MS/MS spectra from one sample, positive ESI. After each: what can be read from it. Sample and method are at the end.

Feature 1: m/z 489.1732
strong (>30%): 427.137 [C23H23O8+ (loss of C2H6O2)] 235.096 [C13H15O4+] 193.049 [C10H9O4+] 149.023 [C8H5O3+]
medium (5-30%): 471.163 [C25H27O9+ (loss of H2O)] 403.101 [C20H19O9+ (loss of C5H10O)] 401.122 [C21H21O8+ (loss of C4H8O2)] 385.090 [C20H17O8+] 383.111 [C21H19O7+] 341.064 [C18H13O7+] 323.148 [C17H23O6+] 261.111 [C15H17O4+] 255.085 [C12H15O6+] 217.085 [C13H13O3+] 199.075 [C13H11O2+] 69.069 [C5H9+]
weak (<5%): 359.075 [C18H15O8+] 279.122 [C15H19O5+] 253.106 243.100 236.099 181.064 167.033 150.026 133.028
Result: Composition C25H29O10+; not identified further. Confidence 0.93. tR 14.2 min.

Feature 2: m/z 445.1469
strong (>30%): 427.137 [C23H23O8+ (loss of H2O)] 359.075 [C18H15O8+ (loss of C5H10O)] 279.121 [C15H19O5+] 235.096 [C13H15O4+] 193.049 [C10H9O4+] 149.023 [C8H5O3+]
medium (5-30%): 401.120 383.111 [C21H19O7+ (loss of C2H6O2)] 341.065 [C18H13O7+] 261.111 [C15H17O4+] 217.085 [C13H13O3+] 199.074 [C13H11O2+] 133.085 [C6H13O3+] 89.059 [C4H9O2+] 69.069 [C5H9+]
weak (<5%): 445.145 [C23H25O9+ (precursor)] 420.382 395.031 381.330 253.106 211.061 184.142 177.112 173.113 167.033 165.091 102.067 80.054
Result: C23H25O9+; most likely C23H24O9 as [M+H]+. No structure assigned. Confidence 0.86. tR 14.2 min.

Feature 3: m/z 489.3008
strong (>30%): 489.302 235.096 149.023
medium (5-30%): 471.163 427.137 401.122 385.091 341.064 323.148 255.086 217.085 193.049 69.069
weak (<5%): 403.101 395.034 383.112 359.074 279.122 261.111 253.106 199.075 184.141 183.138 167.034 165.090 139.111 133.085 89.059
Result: No confident match or formula. tR 14.2 min.

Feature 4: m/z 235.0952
strong (>30%): 235.095 [C13H15O4+ (precursor)] 149.023 [C8H5O3+ (loss of C5H10O)]
medium (5-30%): 207.137 167.033 [C8H7O4+ (loss of C5H8)] 69.070 [C5H9+]
weak (<5%): 217.158 217.121 189.163 189.126 189.090 185.043 179.107 175.148 175.111
Result: Composition C13H15O4+; not identified further. Confidence 0.99. tR 14.1 min.

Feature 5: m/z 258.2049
strong (>30%): 226.180 [C13H24NO2+ (loss of CH4O)]
medium (5-30%): 198.185 [C12H24NO+ (loss of C2H4O2)] 181.158 [C12H21O+ (loss of C2H7NO2)] 180.174 [C12H22N+ (loss of C2H6O3)] 173.132 [C13H17+ (loss of CH11NO3)] 163.148 [C12H19+ (loss of C2H9NO3)]
weak (<5%): 227.164 213.185 209.153 208.169 191.143 121.101 107.085 97.101 95.085 83.085 81.070
Result: C14H28NO3+; most likely C14H27NO3 as [M+H]+. No structure assigned. Class: Fatty Acyls. Confidence 0.97. tR 14.1 min.
Possible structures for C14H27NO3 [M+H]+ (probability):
  COC(=O)CCCCCCCCCCCC(N)=O (in silico): 0.09
  14-amino-14-oxotetradecanoic acid, NC(=O)CCCCCCCCCCCCC(=O)O (in silico): 0.03
  not listed: 0.88

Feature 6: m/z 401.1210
strong (>30%): 235.096 [C13H15O4+] 149.023 [C8H5O3+]
medium (5-30%): 401.118 [C21H21O8+ (precursor)] 383.111 [C21H19O7+ (loss of H2O)] 217.085 [C13H13O3+] 69.069 [C5H9+]
weak (<5%): 383.184 349.259 315.826 291.195 281.064 273.185 260.238 245.113 244.903 234.110 229.847 199.110 169.086 167.033 [C8H7O4+] 159.064 131.118 123.080 106.024 103.865 97.953 85.906 62.061
Result: Composition C21H21O8+; not identified further. Confidence 1.00. tR 14.0 min.

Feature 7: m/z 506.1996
strong (>30%): 471.164 [C25H27O9+ (loss of H2O + NH3)] 427.138 [C23H23O8+ (loss of C2H9NO2)] 385.091 323.148 [C17H23O6+] 235.096 [C13H15O4+] 193.049 [C10H9O4+] 149.023 [C8H5O3+]
medium (5-30%): 403.102 [C20H19O9+] 401.123 [C21H21O8+] 383.111 341.065 279.122 [C15H19O5+] 261.111 [C15H17O4+] 255.085 [C12H15O6+] 217.085 [C13H13O3+] 199.075 [C13H11O2+] 69.069 [C5H9+]
weak (<5%): 471.215 463.219 365.405 359.073 324.359 194.852 167.034 128.105 96.980 93.011 74.903
Result: C25H32NO10+; most likely C25H28O10 as [M+NH4]+. No structure assigned. Confidence 0.97. tR 14.3 min.

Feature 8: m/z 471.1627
strong (>30%): 341.065 [C18H13O7+] 217.086 [C13H13O3+] 193.049 [C10H9O4+] 149.023 [C8H5O3+]
medium (5-30%): 471.164 [C25H27O9+ (precursor)] 403.101 [C20H19O9+ (loss of C5H8)] 385.091 [C20H17O8+ (loss of C5H10O)] 359.076 [C18H15O8+] 261.112 [C15H17O4+] 199.075 [C13H11O2+] 69.070 [C5H9+]
weak (<5%): 427.138 386.095 355.081 342.068 255.086 247.096 218.089 207.065 194.053 189.054 181.065 150.026
Result: Ion formula probably C25H27O9+. This ion alone may not settle the call. Confidence 0.86. May be an in-source fragment of scan 7. tR 14.2 min.

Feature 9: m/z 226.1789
strong (>30%): 226.180 [C13H24NO2+ (precursor)] 180.174 [C12H22N+ (loss of CH2O2)]
medium (5-30%): 208.169 [C13H22NO+ (loss of H2O)] 198.185 [C12H24NO+ (loss of CO)] 181.158 [C12H21O+ (loss of CH3NO)] 173.132 [C13H17+ (loss of 2 H2O + NH3)] 163.148 [C12H19+ (loss of CH5NO2)] 121.101 [C9H13+] 107.085 [C8H11+] 95.085 [C7H11+] 83.085 [C6H11+] 81.070 [C6H9+]
weak (<5%): 209.153 [C13H21O2+ (loss of NH3)] 191.143 [C13H19O+ (loss of H2O + NH3)] 190.158 [C13H20N+ (loss of 2 H2O)] 138.128 [C9H16N+ (loss of C4H8O2)] 135.116 128.107 [C7H14NO+ (loss of C6H10O)] 125.096 [C8H13O+] 124.112 [C8H14N+] 114.091 [C6H12NO+] 111.080 [C7H11O+] 110.096 109.101 100.075 [C5H10NO+] 97.101 [C7H13+] 97.065 [C6H9O+] 93.069 [C7H9+]
Result: Composition C13H24NO2+; not identified further. Confidence 1.00. tR 14.1 min.

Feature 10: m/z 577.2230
strong (>30%): 577.224 [C27H38NaO12+ (precursor)] 227.052 [C8H12NaO6+]
medium (5-30%): 325.125 [C14H22NaO7+]
weak (<5%): 505.335 491.149 489.174 461.142 403.174 373.161 [C19H26NaO6+] 255.082 228.056 193.048 149.023 129.052 [C4H10NaO3+] 104.106
Result: C27H38NaO12+; most likely C27H38O12 as [M+Na]+. No structure assigned. Confidence 0.93. tR 14.3 min.

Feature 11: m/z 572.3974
strong (>30%): 131.070 [C6H11O3+]
medium (5-30%): 351.143 293.138 [C16H21O5+] 117.091 [C6H13O2+] 103.075 [C5H11O2+] 59.049 [C3H7O+]
weak (<5%): 323.148 309.097 283.080 279.123 265.106 235.095 217.085 207.065 193.049 [C10H9O4+] 189.112 175.132 163.039 149.081 149.023 133.086 117.055 115.075 89.059
Result: C27H58NO11+; most likely C27H54O11 as [M+NH4]+. No structure assigned. Confidence 0.95. tR 14.2 min.
Possible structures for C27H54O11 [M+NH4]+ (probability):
  CC(O)COC(C)COC(C)COC(C)COC(C)COC(C)COC(C)COC(C)COC(C)C(=O)O (in silico): 0.10
  CC(O)COC(C)COC(C)COC(C)C(=O)OC(C)COC(C)COC(C)COC(C)COC(C)CO: 0.08
  CC(O)COC(C)COC(C)COC(C)COC(C)COC(C)COC(C)COC(C)COCCC(=O)O: 0.07
  not listed: 0.75

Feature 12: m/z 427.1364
strong (>30%): 427.138 [C23H23O8+ (precursor)] 359.075 [C18H15O8+ (loss of C5H8)] 217.085 [C13H13O3+] 193.049 [C10H9O4+] 149.023 [C8H5O3+]
medium (5-30%): 341.065 [C18H13O7+ (loss of C5H10O)] 261.111 [C15H17O4+] 199.075 [C13H11O2+] 69.070 [C5H9+]
weak (<5%): 401.122 383.112 360.077 235.096 181.065
Result: Ion formula probably C23H23O8+. Confidence 0.82. tR 14.1 min.

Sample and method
Source given for the study: environmental samples
Mass spectrometer: LTQ Orbitrap Elite
This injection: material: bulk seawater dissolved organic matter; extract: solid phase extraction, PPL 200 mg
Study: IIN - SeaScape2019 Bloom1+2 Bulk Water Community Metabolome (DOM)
